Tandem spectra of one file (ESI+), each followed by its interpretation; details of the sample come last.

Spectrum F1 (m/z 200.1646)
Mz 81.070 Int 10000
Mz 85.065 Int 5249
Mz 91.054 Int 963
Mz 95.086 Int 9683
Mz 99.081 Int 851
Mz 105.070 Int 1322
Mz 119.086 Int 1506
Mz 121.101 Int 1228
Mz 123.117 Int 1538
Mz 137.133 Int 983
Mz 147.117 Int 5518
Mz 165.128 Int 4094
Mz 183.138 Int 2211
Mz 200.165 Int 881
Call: Ion formula C11H22NO2+; adduct and structure open. RT = 7.8 min.
Peaks:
- 200.165 = C11H22NO2+ precursor
- 183.138 = C11H19O2+ loss of NH3
- 165.128 = C11H17O+ loss of H2O + NH3
- 147.117 = C11H15+ loss of 2 H2O + NH3
- 137.133 = C10H17+ loss of CH5NO2
- 123.117 = C9H15+ loss of C2H7NO2
- 121.101 = C9H13+ loss of C2H9NO2
- 119.086 = C9H11+ loss of C2H11NO2
- 105.070 = C8H9+ loss of C3H13NO2
- 99.081 = C6H11O+
- 95.086 = C7H11+
- 91.054 = C7H7+
- 85.065 = C5H9O+
- 81.070 = C6H9+

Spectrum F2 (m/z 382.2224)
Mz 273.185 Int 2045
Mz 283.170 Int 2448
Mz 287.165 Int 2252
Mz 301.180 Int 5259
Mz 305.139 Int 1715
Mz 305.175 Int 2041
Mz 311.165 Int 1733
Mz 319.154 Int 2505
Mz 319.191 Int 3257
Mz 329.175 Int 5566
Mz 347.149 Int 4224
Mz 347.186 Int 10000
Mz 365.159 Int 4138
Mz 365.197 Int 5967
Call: Ion C20H32NO6+, likely [M+NH4]+ of C20H28O6; structure open. RT = 7.6 min.
Peaks:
- 365.197 = C20H29O6+ loss of NH3
- 347.186 = C20H27O5+ loss of H2O + NH3
- 329.175 = C20H25O4+ loss of 2 H2O + NH3
- 319.191 = C19H27O4+ loss of CH5NO2
- 319.154 = C18H23O5+ loss of C2H9NO
- 311.165 = C20H23O3+ loss of H9NO3
- 305.175 = C18H25O4+ loss of C2H7NO2
- 305.139 = C17H21O5+ loss of C3H11NO
- 301.180 = C19H25O3+ loss of CH7NO3
- 287.165 = C18H23O3+ loss of C2H9NO3
- 283.170 = C19H23O2+ loss of CH9NO4
- 273.185 = C18H25O2+

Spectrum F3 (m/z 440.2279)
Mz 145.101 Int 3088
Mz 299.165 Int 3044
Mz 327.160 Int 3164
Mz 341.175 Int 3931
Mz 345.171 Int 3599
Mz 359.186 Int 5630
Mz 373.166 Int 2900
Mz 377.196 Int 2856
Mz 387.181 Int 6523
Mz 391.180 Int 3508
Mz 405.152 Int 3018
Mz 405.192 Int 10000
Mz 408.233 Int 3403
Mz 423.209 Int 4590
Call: Ion C22H34NO8+, likely [M+NH4]+ of C22H30O8; structure open. RT = 7.1 min.
Peaks:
- 405.192 = C22H29O7+ loss of H2O + NH3
- 387.181 = C22H27O6+ loss of 2 H2O + NH3
- 377.196 = C21H29O6+ loss of CH5NO2
- 373.166 = C21H25O6+ loss of CH9NO2
- 359.186 = C21H27O5+ loss of CH7NO3
- 345.171 = C20H25O5+ loss of C2H9NO3
- 341.175 = C21H25O4+ loss of CH9NO4
- 327.160 = C20H23O4+
- 299.165 = C19H23O3+
- 145.101 = C11H13+

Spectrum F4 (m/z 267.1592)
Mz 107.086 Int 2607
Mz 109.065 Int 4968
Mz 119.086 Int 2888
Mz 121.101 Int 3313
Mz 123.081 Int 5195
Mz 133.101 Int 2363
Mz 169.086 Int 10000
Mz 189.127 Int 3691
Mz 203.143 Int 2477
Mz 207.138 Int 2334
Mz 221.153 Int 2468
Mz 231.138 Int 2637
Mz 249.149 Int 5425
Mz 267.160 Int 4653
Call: Ion formula C15H23O4+; adduct and structure open. RT = 7.2 min.
Peaks:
- 267.160 = C15H23O4+ precursor
- 249.149 = C15H21O3+ loss of H2O
- 231.138 = C15H19O2+ loss of 2 H2O
- 221.153 = C14H21O2+ loss of CH2O2
- 207.138 = C13H19O2+ loss of C2H4O2
- 203.143 = C14H19O+ loss of CH2O2 + H2O
- 189.127 = C13H17O+ loss of C2H6O3
- 169.086 = C9H13O3+ loss of C6H10O
- 133.101 = C10H13+
- 123.081 = C8H11O+
- 121.101 = C9H13+
- 119.086 = C9H11+
- 109.065 = C7H9O+
- 107.086 = C8H11+

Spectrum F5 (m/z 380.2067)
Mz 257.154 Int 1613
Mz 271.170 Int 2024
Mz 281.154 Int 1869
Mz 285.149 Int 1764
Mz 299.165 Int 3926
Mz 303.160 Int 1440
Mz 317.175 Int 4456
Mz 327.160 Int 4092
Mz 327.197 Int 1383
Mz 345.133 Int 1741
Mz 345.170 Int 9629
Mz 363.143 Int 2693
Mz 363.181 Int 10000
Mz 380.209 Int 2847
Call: Ion C20H30NO6+, likely [M+NH4]+ of C20H26O6; structure open. RT = 6.9 min.
Peaks:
- 380.209 = C20H30NO6+ precursor
- 363.181 = C20H27O6+ loss of NH3
- 345.170 = C20H25O5+ loss of H2O + NH3
- 327.160 = C20H23O4+ loss of 2 H2O + NH3
- 317.175 = C19H25O4+ loss of CH5NO2
- 303.160 = C18H23O4+ loss of C2H7NO2
- 299.165 = C19H23O3+ loss of CH7NO3
- 285.149 = C18H21O3+ loss of C2H9NO3
- 281.154 = C19H21O2+ loss of CH9NO4
- 271.170 = C18H23O2+
- 257.154 = C17H21O2+

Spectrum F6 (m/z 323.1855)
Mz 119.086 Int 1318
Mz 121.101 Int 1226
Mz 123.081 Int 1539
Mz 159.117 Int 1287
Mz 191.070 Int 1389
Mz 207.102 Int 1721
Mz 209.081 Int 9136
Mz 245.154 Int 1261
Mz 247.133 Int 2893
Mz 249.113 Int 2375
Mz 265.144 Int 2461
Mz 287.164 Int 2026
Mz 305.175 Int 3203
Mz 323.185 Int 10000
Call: Ion formula C18H27O5+; adduct and structure open. RT = 7.1 min.
Peaks:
- 323.185 = C18H27O5+ precursor
- 305.175 = C18H25O4+ loss of H2O
- 287.164 = C18H23O3+ loss of 2 H2O
- 265.144 = C15H21O4+ loss of C3H6O
- 249.113 = C14H17O4+ loss of C4H10O
- 247.133 = C15H19O3+ loss of C3H8O2
- 245.154 = C16H21O2+ loss of C2H6O3
- 209.081 = C11H13O4+
- 207.102 = C12H15O3+
- 191.070 = C11H11O3+
- 159.117 = C12H15+
- 123.081 = C8H11O+
- 121.101 = C9H13+
- 119.086 = C9H11+

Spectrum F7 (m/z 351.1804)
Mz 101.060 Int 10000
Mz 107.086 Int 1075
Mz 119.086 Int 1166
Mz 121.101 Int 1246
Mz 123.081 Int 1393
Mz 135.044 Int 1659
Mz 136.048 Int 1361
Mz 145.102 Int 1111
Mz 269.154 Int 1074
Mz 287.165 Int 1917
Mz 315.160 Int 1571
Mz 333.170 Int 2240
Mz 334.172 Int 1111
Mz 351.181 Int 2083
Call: Ion formula C19H27O6+; adduct and structure open. RT = 7.3 min.
Peaks:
- 351.181 = C19H27O6+ precursor
- 333.170 = C19H25O5+ loss of H2O
- 315.160 = C19H23O4+ loss of 2 H2O
- 287.165 = C18H23O3+ loss of CH2O2 + H2O
- 269.154 = C18H21O2+ loss of CH6O4
- 145.102 = C11H13+
- 135.044 = C8H7O2+
- 123.081 = C8H11O+
- 121.101 = C9H13+
- 119.086 = C9H11+
- 107.086 = C8H11+
- 101.060 = C5H9O2+

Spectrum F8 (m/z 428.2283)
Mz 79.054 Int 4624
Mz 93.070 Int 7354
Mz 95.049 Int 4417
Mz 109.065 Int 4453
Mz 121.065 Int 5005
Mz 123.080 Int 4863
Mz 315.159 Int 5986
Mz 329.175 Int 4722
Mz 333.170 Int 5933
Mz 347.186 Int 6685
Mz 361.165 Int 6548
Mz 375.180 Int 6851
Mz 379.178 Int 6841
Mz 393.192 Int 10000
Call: Ion C21H34NO8+, likely [M+NH4]+ of C21H30O8; structure open. RT = 7.6 min.
Peaks:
- 393.192 = C21H29O7+ loss of H2O + NH3
- 375.180 = C21H27O6+ loss of 2 H2O + NH3
- 361.165 = C20H25O6+ loss of CH9NO2
- 347.186 = C20H27O5+ loss of CH7NO3
- 333.170 = C19H25O5+ loss of C2H9NO3
- 329.175 = C20H25O4+ loss of CH9NO4
- 315.159 = C19H23O4+
- 123.080 = C8H11O+
- 121.065 = C8H9O+
- 109.065 = C7H9O+
- 95.049 = C6H7O+
- 93.070 = C7H9+
- 79.054 = C6H7+

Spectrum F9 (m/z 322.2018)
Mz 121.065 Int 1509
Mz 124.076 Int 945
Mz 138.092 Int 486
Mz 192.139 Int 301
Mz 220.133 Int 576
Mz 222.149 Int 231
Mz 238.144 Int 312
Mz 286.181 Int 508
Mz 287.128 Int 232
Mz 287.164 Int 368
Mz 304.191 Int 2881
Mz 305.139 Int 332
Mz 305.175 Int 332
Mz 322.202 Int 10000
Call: Ion formula C18H28NO4+; adduct and structure open. RT = 7.1 min.
Peaks:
- 322.202 = C18H28NO4+ precursor
- 305.175 = C18H25O4+ loss of NH3
- 304.191 = C18H26NO3+ loss of H2O
- 287.164 = C18H23O3+ loss of H2O + NH3
- 286.181 = C18H24NO2+ loss of 2 H2O
- 238.144 = C13H20NO3+ loss of C5H8O
- 222.149 = C13H20NO2+
- 220.133 = C13H18NO2+
- 192.139 = C12H18NO+
- 138.092 = C8H12NO+
- 124.076 = C7H10NO+
- 121.065 = C8H9O+

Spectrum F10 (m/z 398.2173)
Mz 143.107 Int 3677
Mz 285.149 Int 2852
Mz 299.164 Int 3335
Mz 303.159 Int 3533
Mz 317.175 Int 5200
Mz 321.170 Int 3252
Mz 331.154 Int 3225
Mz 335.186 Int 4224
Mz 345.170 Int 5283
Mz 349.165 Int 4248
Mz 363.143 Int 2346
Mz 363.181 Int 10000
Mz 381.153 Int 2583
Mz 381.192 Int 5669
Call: Ion C20H32NO7+, likely [M+NH4]+ of C20H28O7; structure open. RT = 7.6 min.
Peaks:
- 381.192 = C20H29O7+ loss of NH3
- 363.181 = C20H27O6+ loss of H2O + NH3
- 349.165 = C19H25O6+ loss of CH7NO
- 345.170 = C20H25O5+ loss of 2 H2O + NH3
- 335.186 = C19H27O5+ loss of CH5NO2
- 331.154 = C19H23O5+ loss of CH9NO2
- 321.170 = C18H25O5+ loss of C2H7NO2
- 317.175 = C19H25O4+ loss of CH7NO3
- 303.159 = C18H23O4+ loss of C2H9NO3
- 299.164 = C19H23O3+ loss of CH9NO4
- 285.149 = C18H21O3+
- 143.107 = C8H15O2+

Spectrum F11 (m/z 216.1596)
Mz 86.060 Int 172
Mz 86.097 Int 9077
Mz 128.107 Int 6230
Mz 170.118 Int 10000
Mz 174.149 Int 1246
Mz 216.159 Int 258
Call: C11H21NO3, seen as [M+H]+; assigned to Ethyl 3-(N-butylacetamido)propionate, CCCCN(CCC(=O)OCC)C(C)=O. Class: Carboxylic acids and derivatives. RT = 7.0 min.
Chance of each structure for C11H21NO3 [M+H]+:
- Ethyl 3-(N-butylacetamido)propionate, CCCCN(CCC(=O)OCC)C(C)=O: 0.96
- other: 0.04
Peaks:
- 216.159 = C11H22NO3+ precursor
- 174.149 = C9H20NO2+ loss of C2H2O
- 170.118 = C9H16NO2+ loss of C2H6O
- 128.107 = C7H14NO+ loss of C4H8O2
- 86.097 = C5H12N+

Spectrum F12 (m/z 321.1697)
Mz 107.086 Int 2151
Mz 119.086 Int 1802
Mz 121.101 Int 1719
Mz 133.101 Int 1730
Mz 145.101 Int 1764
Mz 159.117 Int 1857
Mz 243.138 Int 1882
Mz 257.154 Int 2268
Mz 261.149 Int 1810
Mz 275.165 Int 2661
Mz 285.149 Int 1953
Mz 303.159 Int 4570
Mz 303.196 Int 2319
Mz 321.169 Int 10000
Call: Ion C18H25O5+, likely [M+H]+ of C18H24O5; structure open. RT = 7.6 min.
Peaks:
- 321.169 = C18H25O5+ precursor
- 303.159 = C18H23O4+ loss of H2O
- 285.149 = C18H21O3+ loss of 2 H2O
- 275.165 = C17H23O3+ loss of CH2O2
- 261.149 = C16H21O3+ loss of C2H4O2
- 257.154 = C17H21O2+ loss of CH2O2 + H2O
- 243.138 = C16H19O2+ loss of C2H6O3
- 159.117 = C12H15+
- 145.101 = C11H13+
- 133.101 = C10H13+
- 121.101 = C9H13+
- 119.086 = C9H11+
- 107.086 = C8H11+

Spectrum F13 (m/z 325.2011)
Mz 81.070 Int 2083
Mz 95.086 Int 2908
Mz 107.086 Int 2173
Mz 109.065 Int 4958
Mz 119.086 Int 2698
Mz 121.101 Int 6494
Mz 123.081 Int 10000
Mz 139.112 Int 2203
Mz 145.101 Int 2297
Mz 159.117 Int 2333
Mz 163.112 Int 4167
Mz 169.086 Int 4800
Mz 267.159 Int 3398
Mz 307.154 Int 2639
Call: Ion formula C18H29O5+; adduct and structure open. Another ion of the same compound would help confirm this. RT = 7.6 min.
Peaks:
- 267.159 = C15H23O4+ loss of C3H6O
- 169.086 = C9H13O3+
- 163.112 = C11H15O+
- 159.117 = C12H15+
- 145.101 = C11H13+
- 139.112 = C9H15O+
- 123.081 = C8H11O+
- 121.101 = C9H13+
- 119.086 = C9H11+
- 109.065 = C7H9O+
- 107.086 = C8H11+
- 95.086 = C7H11+
- 81.070 = C6H9+

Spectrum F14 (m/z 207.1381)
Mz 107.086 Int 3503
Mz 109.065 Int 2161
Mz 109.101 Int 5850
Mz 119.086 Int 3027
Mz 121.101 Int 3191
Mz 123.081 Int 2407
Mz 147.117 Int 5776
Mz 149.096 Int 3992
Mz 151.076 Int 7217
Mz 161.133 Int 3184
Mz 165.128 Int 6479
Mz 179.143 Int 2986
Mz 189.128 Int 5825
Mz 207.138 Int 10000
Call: Ion formula C13H19O2+; adduct and structure open. RT = 7.3 min.
Peaks:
- 207.138 = C13H19O2+ precursor
- 189.128 = C13H17O+ loss of H2O
- 179.143 = C12H19O+ loss of CO
- 165.128 = C11H17O+ loss of C2H2O
- 161.133 = C12H17+ loss of CH2O2
- 151.076 = C9H11O2+ loss of C4H8
- 149.096 = C10H13O+ loss of C3H6O
- 147.117 = C11H15+ loss of C2H4O2
- 123.081 = C8H11O+ loss of C5H8O
- 121.101 = C9H13+ loss of C4H6O2
- 119.086 = C9H11+ loss of C4H8O2
- 109.101 = C8H13+ loss of C5H6O2
- 109.065 = C7H9O+ loss of C6H10O
- 107.086 = C8H11+

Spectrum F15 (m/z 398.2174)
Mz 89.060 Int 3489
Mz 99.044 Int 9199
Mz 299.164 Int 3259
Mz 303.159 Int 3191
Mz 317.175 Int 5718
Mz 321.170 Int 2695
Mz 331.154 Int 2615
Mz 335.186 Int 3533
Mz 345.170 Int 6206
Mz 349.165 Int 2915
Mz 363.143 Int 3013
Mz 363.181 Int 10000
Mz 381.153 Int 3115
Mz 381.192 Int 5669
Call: Ion C20H32NO7+, likely [M+NH4]+ of C20H28O7; structure open. RT = 7.2 min.
Peaks:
- 381.192 = C20H29O7+ loss of NH3
- 363.181 = C20H27O6+ loss of H2O + NH3
- 349.165 = C19H25O6+ loss of CH7NO
- 345.170 = C20H25O5+ loss of 2 H2O + NH3
- 335.186 = C19H27O5+ loss of CH5NO2
- 331.154 = C19H23O5+ loss of CH9NO2
- 321.170 = C18H25O5+ loss of C2H7NO2
- 317.175 = C19H25O4+ loss of CH7NO3
- 303.159 = C18H23O4+ loss of C2H9NO3
- 299.164 = C19H23O3+ loss of CH9NO4
- 99.044 = C5H7O2+
- 89.060 = C4H9O2+

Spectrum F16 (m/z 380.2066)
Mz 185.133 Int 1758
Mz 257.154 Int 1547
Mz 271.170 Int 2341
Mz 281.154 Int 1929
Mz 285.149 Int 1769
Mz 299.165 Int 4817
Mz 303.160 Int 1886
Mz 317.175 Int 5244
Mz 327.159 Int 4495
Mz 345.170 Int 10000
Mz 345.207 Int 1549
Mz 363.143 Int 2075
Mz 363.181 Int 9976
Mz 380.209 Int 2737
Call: Ion C20H30NO6+, likely [M+NH4]+ of C20H26O6; structure open. RT = 7.3 min.
Peaks:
- 380.209 = C20H30NO6+ precursor
- 363.181 = C20H27O6+ loss of NH3
- 345.170 = C20H25O5+ loss of H2O + NH3
- 327.159 = C20H23O4+ loss of 2 H2O + NH3
- 317.175 = C19H25O4+ loss of CH5NO2
- 303.160 = C18H23O4+ loss of C2H7NO2
- 299.165 = C19H23O3+ loss of CH7NO3
- 285.149 = C18H21O3+ loss of C2H9NO3
- 281.154 = C19H21O2+ loss of CH9NO4
- 271.170 = C18H23O2+
- 257.154 = C17H21O2+
- 185.133 = C14H17+

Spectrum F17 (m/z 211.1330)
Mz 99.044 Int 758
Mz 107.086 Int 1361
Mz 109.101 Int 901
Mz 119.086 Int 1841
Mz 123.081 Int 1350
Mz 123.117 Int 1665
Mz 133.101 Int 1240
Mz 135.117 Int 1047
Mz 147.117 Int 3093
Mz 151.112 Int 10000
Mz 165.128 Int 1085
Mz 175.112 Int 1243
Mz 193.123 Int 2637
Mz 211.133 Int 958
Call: Ion C12H19O3+, likely [M+H]+ of C12H18O3; structure open. RT = 7.1 min.
Peaks:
- 211.133 = C12H19O3+ precursor
- 193.123 = C12H17O2+ loss of H2O
- 175.112 = C12H15O+ loss of 2 H2O
- 165.128 = C11H17O+ loss of CH2O2
- 151.112 = C10H15O+ loss of C2H4O2
- 147.117 = C11H15+ loss of CH2O2 + H2O
- 135.117 = C10H15+ loss of C2H4O3
- 133.101 = C10H13+ loss of C2H6O3
- 123.117 = C9H15+ loss of C3H4O3
- 123.081 = C8H11O+ loss of C4H8O2
- 119.086 = C9H11+ loss of C3H8O3
- 109.101 = C8H13+
- 107.086 = C8H11+
- 99.044 = C5H7O2+

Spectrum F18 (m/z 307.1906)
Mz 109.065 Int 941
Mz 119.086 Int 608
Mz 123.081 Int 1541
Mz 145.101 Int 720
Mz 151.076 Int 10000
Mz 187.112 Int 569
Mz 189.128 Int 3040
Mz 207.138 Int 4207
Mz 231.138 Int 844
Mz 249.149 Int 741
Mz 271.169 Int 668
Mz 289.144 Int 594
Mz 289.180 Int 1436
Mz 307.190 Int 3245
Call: Ion formula C18H27O4+; adduct and structure open. RT = 7.3 min.
Peaks:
- 307.190 = C18H27O4+ precursor
- 289.180 = C18H25O3+ loss of H2O
- 271.169 = C18H23O2+ loss of 2 H2O
- 249.149 = C15H21O3+ loss of C3H6O
- 231.138 = C15H19O2+ loss of C3H8O2
- 207.138 = C13H19O2+
- 189.128 = C13H17O+
- 187.112 = C13H15O+
- 151.076 = C9H11O2+
- 145.101 = C11H13+
- 123.081 = C8H11O+
- 119.086 = C9H11+
- 109.065 = C7H9O+

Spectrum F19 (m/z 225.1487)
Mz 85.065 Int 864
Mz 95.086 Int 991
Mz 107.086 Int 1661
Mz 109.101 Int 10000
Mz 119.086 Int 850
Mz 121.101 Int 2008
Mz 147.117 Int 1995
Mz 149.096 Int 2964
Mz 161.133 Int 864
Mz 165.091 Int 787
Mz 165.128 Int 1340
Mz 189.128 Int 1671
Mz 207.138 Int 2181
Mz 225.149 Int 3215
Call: Ion C13H21O3+, likely [M+H]+ of C13H20O3; structure open. RT = 7.2 min.
Peaks:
- 225.149 = C13H21O3+ precursor
- 207.138 = C13H19O2+ loss of H2O
- 189.128 = C13H17O+ loss of 2 H2O
- 165.128 = C11H17O+ loss of C2H4O2
- 165.091 = C10H13O2+ loss of C3H8O
- 161.133 = C12H17+ loss of CH2O2 + H2O
- 149.096 = C10H13O+ loss of C3H8O2
- 147.117 = C11H15+ loss of C2H6O3
- 121.101 = C9H13+
- 119.086 = C9H11+
- 109.101 = C8H13+
- 107.086 = C8H11+
- 95.086 = C7H11+
- 85.065 = C5H9O+

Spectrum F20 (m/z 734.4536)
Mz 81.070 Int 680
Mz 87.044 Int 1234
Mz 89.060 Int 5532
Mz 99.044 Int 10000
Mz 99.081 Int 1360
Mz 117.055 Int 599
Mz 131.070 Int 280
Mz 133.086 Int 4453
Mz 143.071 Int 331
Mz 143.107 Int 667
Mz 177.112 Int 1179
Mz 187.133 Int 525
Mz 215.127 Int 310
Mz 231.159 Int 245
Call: Ion C33H68NO16+, likely [M+NH4]+ of C33H64O16; structure open. RT = 7.1 min.
Peaks:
- 187.133 = C10H19O3+
- 177.112 = C8H17O4+
- 143.107 = C8H15O2+
- 133.086 = C6H13O3+
- 117.055 = C5H9O3+
- 99.081 = C6H11O+
- 99.044 = C5H7O2+
- 89.060 = C4H9O2+
- 87.044 = C4H7O2+
- 81.070 = C6H9+

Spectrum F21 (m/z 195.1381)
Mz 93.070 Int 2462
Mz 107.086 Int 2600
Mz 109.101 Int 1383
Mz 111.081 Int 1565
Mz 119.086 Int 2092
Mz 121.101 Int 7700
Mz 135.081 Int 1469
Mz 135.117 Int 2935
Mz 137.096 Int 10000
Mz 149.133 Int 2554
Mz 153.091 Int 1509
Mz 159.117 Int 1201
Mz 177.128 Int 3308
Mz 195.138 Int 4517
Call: Ion formula C12H19O2+; adduct and structure open. RT = 6.9 min.
Peaks:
- 195.138 = C12H19O2+ precursor
- 177.128 = C12H17O+ loss of H2O
- 159.117 = C12H15+ loss of 2 H2O
- 153.091 = C9H13O2+ loss of C3H6
- 149.133 = C11H17+ loss of CH2O2
- 137.096 = C9H13O+ loss of C3H6O
- 135.117 = C10H15+ loss of C2H4O2
- 135.081 = C9H11O+ loss of C3H8O
- 121.101 = C9H13+ loss of C3H6O2
- 119.086 = C9H11+ loss of C3H8O2
- 111.081 = C7H11O+ loss of C5H8O
- 109.101 = C8H13+ loss of C4H6O2
- 107.086 = C8H11+ loss of C4H8O2
- 93.070 = C7H9+

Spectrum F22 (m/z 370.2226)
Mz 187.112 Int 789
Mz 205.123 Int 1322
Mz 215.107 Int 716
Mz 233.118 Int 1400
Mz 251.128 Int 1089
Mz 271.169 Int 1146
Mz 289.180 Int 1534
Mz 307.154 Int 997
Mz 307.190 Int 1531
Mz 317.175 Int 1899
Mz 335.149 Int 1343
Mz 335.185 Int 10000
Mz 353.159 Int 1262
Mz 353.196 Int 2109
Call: Ion C19H32NO6+, likely [M+NH4]+ of C19H28O6; structure open. RT = 7.5 min.
Peaks:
- 353.196 = C19H29O6+ loss of NH3
- 335.185 = C19H27O5+ loss of H2O + NH3
- 317.175 = C19H25O4+ loss of 2 H2O + NH3
- 307.190 = C18H27O4+ loss of CH5NO2
- 307.154 = C17H23O5+ loss of C2H9NO
- 289.180 = C18H25O3+ loss of CH7NO3
- 271.169 = C18H23O2+ loss of CH9NO4
- 251.128 = C14H19O4+
- 205.123 = C13H17O2+
- 187.112 = C13H15O+

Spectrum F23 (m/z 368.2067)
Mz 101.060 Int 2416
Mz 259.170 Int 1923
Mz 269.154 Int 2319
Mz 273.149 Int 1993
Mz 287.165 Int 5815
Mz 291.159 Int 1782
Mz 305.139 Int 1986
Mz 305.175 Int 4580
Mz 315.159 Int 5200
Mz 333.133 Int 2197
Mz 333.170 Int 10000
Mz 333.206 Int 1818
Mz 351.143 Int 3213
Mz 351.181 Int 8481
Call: Ion C19H30NO6+, likely [M+NH4]+ of C19H26O6; structure open. RT = 7.1 min.
Peaks:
- 351.181 = C19H27O6+ loss of NH3
- 333.170 = C19H25O5+ loss of H2O + NH3
- 315.159 = C19H23O4+ loss of 2 H2O + NH3
- 305.175 = C18H25O4+ loss of CH5NO2
- 305.139 = C17H21O5+ loss of C2H9NO
- 291.159 = C17H23O4+ loss of C2H7NO2
- 287.165 = C18H23O3+ loss of CH7NO3
- 273.149 = C17H21O3+ loss of C2H9NO3
- 269.154 = C18H21O2+ loss of CH9NO4
- 259.170 = C17H23O2+
- 101.060 = C5H9O2+

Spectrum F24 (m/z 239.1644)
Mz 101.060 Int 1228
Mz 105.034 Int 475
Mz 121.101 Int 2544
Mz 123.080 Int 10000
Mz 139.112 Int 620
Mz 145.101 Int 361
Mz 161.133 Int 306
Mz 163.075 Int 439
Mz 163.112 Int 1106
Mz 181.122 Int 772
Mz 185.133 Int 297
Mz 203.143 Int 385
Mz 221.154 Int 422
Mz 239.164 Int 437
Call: Ion formula C14H23O3+; adduct and structure open. RT = 7.3 min.
Peaks:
- 239.164 = C14H23O3+ precursor
- 221.154 = C14H21O2+ loss of H2O
- 181.122 = C11H17O2+ loss of C3H6O
- 163.112 = C11H15O+ loss of C3H8O2
- 139.112 = C9H15O+
- 123.080 = C8H11O+
- 121.101 = C9H13+
- 105.034 = C7H5O+
- 101.060 = C5H9O2+

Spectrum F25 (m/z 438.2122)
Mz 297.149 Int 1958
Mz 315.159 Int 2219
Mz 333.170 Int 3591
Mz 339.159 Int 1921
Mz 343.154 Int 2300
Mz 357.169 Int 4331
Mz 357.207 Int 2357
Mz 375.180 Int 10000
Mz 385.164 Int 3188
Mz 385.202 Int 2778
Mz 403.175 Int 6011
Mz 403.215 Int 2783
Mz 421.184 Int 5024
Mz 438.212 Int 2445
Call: Ion C22H32NO8+, likely [M+NH4]+ of C22H28O8; structure open. RT = 7.1 min.
Peaks:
- 438.212 = C22H32NO8+ precursor
- 421.184 = C22H29O8+ loss of NH3
- 403.175 = C22H27O7+ loss of H2O + NH3
- 385.164 = C22H25O6+ loss of 2 H2O + NH3
- 375.180 = C21H27O6+ loss of CH5NO2
- 357.169 = C21H25O5+ loss of CH7NO3
- 343.154 = C20H23O5+ loss of C2H9NO3
- 339.159 = C21H23O4+ loss of CH9NO4
- 333.170 = C19H25O5+
- 315.159 = C19H23O4+
- 297.149 = C19H21O3+

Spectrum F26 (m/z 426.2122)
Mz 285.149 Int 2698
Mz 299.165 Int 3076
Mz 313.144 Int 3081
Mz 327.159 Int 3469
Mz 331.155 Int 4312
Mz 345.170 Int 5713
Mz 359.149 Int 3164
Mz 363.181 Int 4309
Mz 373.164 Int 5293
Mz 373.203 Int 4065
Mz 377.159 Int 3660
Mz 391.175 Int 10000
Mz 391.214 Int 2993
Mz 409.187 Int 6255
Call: Ion C21H32NO8+, likely [M+NH4]+ of C21H28O8; structure open. RT = 7.1 min.
Peaks:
- 409.187 = C21H29O8+ loss of NH3
- 391.175 = C21H27O7+ loss of H2O + NH3
- 377.159 = C20H25O7+ loss of CH7NO
- 373.164 = C21H25O6+ loss of 2 H2O + NH3
- 363.181 = C20H27O6+ loss of CH5NO2
- 359.149 = C20H23O6+ loss of CH9NO2
- 345.170 = C20H25O5+ loss of CH7NO3
- 331.155 = C19H23O5+ loss of C2H9NO3
- 327.159 = C20H23O4+ loss of CH9NO4
- 313.144 = C19H21O4+
- 299.165 = C19H23O3+
- 285.149 = C18H21O3+

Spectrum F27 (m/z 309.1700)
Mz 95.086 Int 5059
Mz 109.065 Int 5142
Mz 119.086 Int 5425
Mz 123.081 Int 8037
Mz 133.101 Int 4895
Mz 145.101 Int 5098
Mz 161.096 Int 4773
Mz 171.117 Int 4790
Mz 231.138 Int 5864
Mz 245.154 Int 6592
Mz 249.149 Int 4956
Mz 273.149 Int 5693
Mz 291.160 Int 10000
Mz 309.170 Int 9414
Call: Ion formula C17H25O5+; adduct and structure open. RT = 6.9 min.
Peaks:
- 309.170 = C17H25O5+ precursor
- 291.160 = C17H23O4+ loss of H2O
- 273.149 = C17H21O3+ loss of 2 H2O
- 249.149 = C15H21O3+ loss of C2H4O2
- 245.154 = C16H21O2+ loss of CH2O2 + H2O
- 231.138 = C15H19O2+ loss of C2H6O3
- 171.117 = C13H15+
- 161.096 = C11H13O+
- 145.101 = C11H13+
- 133.101 = C10H13+
- 123.081 = C8H11O+
- 119.086 = C9H11+
- 109.065 = C7H9O+
- 95.086 = C7H11+

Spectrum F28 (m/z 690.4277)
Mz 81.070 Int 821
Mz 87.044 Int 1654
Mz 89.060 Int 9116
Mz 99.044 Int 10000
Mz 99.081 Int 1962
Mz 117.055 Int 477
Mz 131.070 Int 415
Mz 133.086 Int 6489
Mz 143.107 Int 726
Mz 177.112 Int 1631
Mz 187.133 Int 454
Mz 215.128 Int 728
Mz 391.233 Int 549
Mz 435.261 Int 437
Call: Ion C31H64NO15+, likely [M+NH4]+ of C31H60O15; structure open. RT = 7.0 min.
Chance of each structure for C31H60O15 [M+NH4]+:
- C#CCOCCOCCOCCOCCOCCOCCOCCOCCOCCOCCOCCOCCOCCOCCO: 0.19
- C=CC(=O)OCCOCCOCCOCCOCCOCCOCCOCCOCCOCCOCCOCCOCCOCC: 0.06
- other: 0.75
Peaks:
- 215.128 = C11H19O4+
- 187.133 = C10H19O3+
- 177.112 = C8H17O4+
- 143.107 = C8H15O2+
- 133.086 = C6H13O3+
- 131.070 = C6H11O3+
- 117.055 = C5H9O3+
- 99.081 = C6H11O+
- 99.044 = C5H7O2+
- 89.060 = C4H9O2+
- 87.044 = C4H7O2+
- 81.070 = C6H9+

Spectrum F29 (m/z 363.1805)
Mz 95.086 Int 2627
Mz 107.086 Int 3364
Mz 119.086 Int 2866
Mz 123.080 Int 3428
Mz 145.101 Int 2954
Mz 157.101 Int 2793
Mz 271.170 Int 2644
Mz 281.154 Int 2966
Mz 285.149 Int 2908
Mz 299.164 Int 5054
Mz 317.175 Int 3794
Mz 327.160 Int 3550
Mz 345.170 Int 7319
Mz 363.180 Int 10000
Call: Ion formula C20H27O6+; adduct and structure open. RT = 7.3 min.
Peaks:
- 363.180 = C20H27O6+ precursor
- 345.170 = C20H25O5+ loss of H2O
- 327.160 = C20H23O4+ loss of 2 H2O
- 317.175 = C19H25O4+ loss of CH2O2
- 299.164 = C19H23O3+ loss of CH2O2 + H2O
- 285.149 = C18H21O3+ loss of C2H6O3
- 281.154 = C19H21O2+ loss of CH6O4
- 271.170 = C18H23O2+ loss of C2H4O4
- 157.101 = C12H13+
- 145.101 = C11H13+
- 123.080 = C8H11O+
- 119.086 = C9H11+
- 107.086 = C8H11+
- 95.086 = C7H11+

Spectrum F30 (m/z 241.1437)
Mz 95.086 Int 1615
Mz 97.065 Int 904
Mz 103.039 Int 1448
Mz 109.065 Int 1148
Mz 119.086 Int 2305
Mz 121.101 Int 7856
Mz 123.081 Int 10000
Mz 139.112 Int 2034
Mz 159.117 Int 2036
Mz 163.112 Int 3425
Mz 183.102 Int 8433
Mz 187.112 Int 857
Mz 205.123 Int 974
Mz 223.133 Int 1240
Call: Ion C13H21O4+, likely [M+H]+ of C13H20O4; structure open. RT = 7.2 min.
Peaks:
- 223.133 = C13H19O3+ loss of H2O
- 205.123 = C13H17O2+ loss of 2 H2O
- 187.112 = C13H15O+ loss of 3 H2O
- 183.102 = C10H15O3+ loss of C3H6O
- 163.112 = C11H15O+ loss of C2H6O3
- 159.117 = C12H15+ loss of CH6O4
- 139.112 = C9H15O+
- 123.081 = C8H11O+
- 121.101 = C9H13+
- 119.086 = C9H11+
- 109.065 = C7H9O+
- 103.039 = C4H7O3+
- 97.065 = C6H9O+
- 95.086 = C7H11+

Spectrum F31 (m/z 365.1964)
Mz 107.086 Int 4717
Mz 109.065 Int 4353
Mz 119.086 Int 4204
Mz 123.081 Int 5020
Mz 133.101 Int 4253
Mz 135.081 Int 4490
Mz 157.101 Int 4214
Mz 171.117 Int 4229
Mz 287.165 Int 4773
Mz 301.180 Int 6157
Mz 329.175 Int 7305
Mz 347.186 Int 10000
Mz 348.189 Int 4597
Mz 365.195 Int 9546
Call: Ion formula C20H29O6+; adduct and structure open. RT = 7.7 min.
Peaks:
- 365.195 = C20H29O6+ precursor
- 347.186 = C20H27O5+ loss of H2O
- 329.175 = C20H25O4+ loss of 2 H2O
- 301.180 = C19H25O3+ loss of CH2O2 + H2O
- 287.165 = C18H23O3+ loss of C2H6O3
- 171.117 = C13H15+
- 157.101 = C12H13+
- 135.081 = C9H11O+
- 133.101 = C10H13+
- 123.081 = C8H11O+
- 119.086 = C9H11+
- 109.065 = C7H9O+
- 107.086 = C8H11+

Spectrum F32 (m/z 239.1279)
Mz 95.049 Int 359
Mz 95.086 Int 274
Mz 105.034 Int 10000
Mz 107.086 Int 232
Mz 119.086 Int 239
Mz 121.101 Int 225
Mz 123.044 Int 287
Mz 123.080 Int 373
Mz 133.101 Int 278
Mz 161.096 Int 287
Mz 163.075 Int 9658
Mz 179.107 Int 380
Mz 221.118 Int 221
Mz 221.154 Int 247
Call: Ion C13H19O4+, likely [M+H]+ of C13H18O4; structure open. Class: Benzene and substituted derivatives. RT = 7.6 min.
Peaks:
- 163.075 = C10H11O2+ loss of C3H8O2
- 105.034 = C7H5O+

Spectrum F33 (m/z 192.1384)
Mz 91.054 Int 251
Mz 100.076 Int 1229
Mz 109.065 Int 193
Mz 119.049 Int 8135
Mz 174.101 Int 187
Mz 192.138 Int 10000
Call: C12H17NO, seen as [M+H]+; assigned to DEET, CCN(CC)C(=O)c1cccc(C)c1. RT = 7.5 min.
Chance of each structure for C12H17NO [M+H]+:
- DEET, CCN(CC)C(=O)c1cccc(C)c1: 0.94
- other: 0.06
Peaks:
- 192.138 = C12H18NO+ precursor
- 119.049 = C8H7O+ loss of C4H11N
- 100.076 = C5H10NO+ loss of C7H8

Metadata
Source given for the study: environmental samples
Instrument: Q Exactive
Study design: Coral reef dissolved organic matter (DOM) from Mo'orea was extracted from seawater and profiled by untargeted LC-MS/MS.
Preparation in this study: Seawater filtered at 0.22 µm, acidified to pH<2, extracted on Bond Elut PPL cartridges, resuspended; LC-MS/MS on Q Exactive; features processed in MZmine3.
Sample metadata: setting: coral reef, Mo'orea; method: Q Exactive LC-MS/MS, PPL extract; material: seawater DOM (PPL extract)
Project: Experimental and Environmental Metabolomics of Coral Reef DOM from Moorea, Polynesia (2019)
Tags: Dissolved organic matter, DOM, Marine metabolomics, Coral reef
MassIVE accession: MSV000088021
